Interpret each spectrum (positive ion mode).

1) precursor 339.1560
Small [≤ 8 %] | 110.0600 [C6H8NO+] 114.0916 [C6H12NO+] 119.0858 [C9H11+] 124.0759 [C7H10NO+] 131.0861 [C10H11+] 134.0604 [C8H8NO+] 135.0810 [C9H11O+] 136.0759 [C8H10NO+] 166.0865 [C9H12NO2+] 182.0812 [C9H12NO3+] 187.0753 [C12H11O2+] 188.0709 [C11H10NO2+] 201.0915 [C13H13O2+] 205.0994 232.0973 [C13H14NO3+] 260.0918 [C14H14NO4+ loss of C2H9NO2] 275.1024 [C14H15N2O4+ loss of C2H8O2] 275.1389 [C15H19N2O3+ loss of CH2O2 + H2O] 276.1245 277.1169 279.1338 [C14H19N2O4+ loss of C2H4O2] 289.1194 [C15H17N2O4+ loss of CH6O2] 293.1114 293.1492 [C15H21N2O4+ loss of CH2O2] 303.0985 304.1179 [C16H18NO5+ loss of H2O + NH3] 321.1837 322.0921 322.1312
Medium [8–33 %] | 152.0709 [C8H10NO2+] 164.0708 [C9H10NO2+] 303.1336 [C16H19N2O4+ loss of 2 H2O] 307.1287 [C15H19N2O5+ loss of CH4O] 321.1081 321.1450 [C16H21N2O5+ loss of H2O]
Large [> 33 %] | 339.1567 [C16H23N2O6+ precursor]
ID: Composition C16H23N2O6+; not identified further. (p = 0.94). tR 2.6 min.

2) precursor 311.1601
Small [≤ 8 %] | 84.0810 [C5H10N+] 114.0916 119.0856 124.0759 [C7H10NO+] 134.0600 135.0441 136.0762 138.0552 [C7H8NO2+] 152.0708 [C8H10NO2+] 156.0658 [C7H10NO3+] 159.0806 [C11H11O+] 190.0864 198.0761 [C9H12NO4+] 201.0913 215.1201 216.0538 220.0971 [C12H14NO3+ loss of C3H9NO2] 232.0974 247.1000 247.1458 248.0922 [C13H14NO4+ loss of C2H9NO] 249.1245 [C13H17N2O3+ loss of C2H6O2] 250.1075 [C13H16NO4+ loss of C2H7NO] 265.1182 [C13H17N2O4+ loss of C2H6O] 266.1021 [C13H16NO5+ loss of C2H7N] 275.1033 276.0873
Medium [8–33 %] | 179.1182 [C10H15N2O+] 249.1601 [C14H21N2O2+ loss of CH2O3] 275.1392 [C15H19N2O3+ loss of 2 H2O] 293.1130 293.1497 [C15H21N2O4+ loss of H2O] 294.0979
Large [> 33 %] | 86.0966 [C5H12N+] 102.0915 [C5H12NO+] 311.1609 [C15H23N2O5+ precursor]
ID: Composition C15H23N2O5+; not identified further. Another ion of the same compound would help confirm this. (p = 0.90). tR 2.6 min.

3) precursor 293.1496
Small [≤ 8 %] | 105.0713 157.0875 181.0870 205.1000 219.1499 [C13H19N2O+ loss of C2H2O3] 229.1367 231.1138 231.1501 233.0912 247.1099 257.1287 [C15H17N2O2+ loss of 2 H2O] 258.1119 260.1159 261.0889 261.1231 [C14H17N2O3+ loss of CH4O] 275.1038 276.1236
Medium [8–33 %] | 247.1446 [C14H19N2O2+ loss of CH2O2]
Large [> 33 %] | 275.1390 [C15H19N2O3+ loss of H2O] 293.1497 [C15H21N2O4+ precursor]
ID: Composition C15H21N2O4+; not identified further. May be an in-source fragment. (p = 1.00). tR 2.6 min.

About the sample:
Source given for the study: environmental samples
Instrument: Q Exactive
Setting: coral reef, Moorea
Extract: solid-phase extraction (PPL)
Material: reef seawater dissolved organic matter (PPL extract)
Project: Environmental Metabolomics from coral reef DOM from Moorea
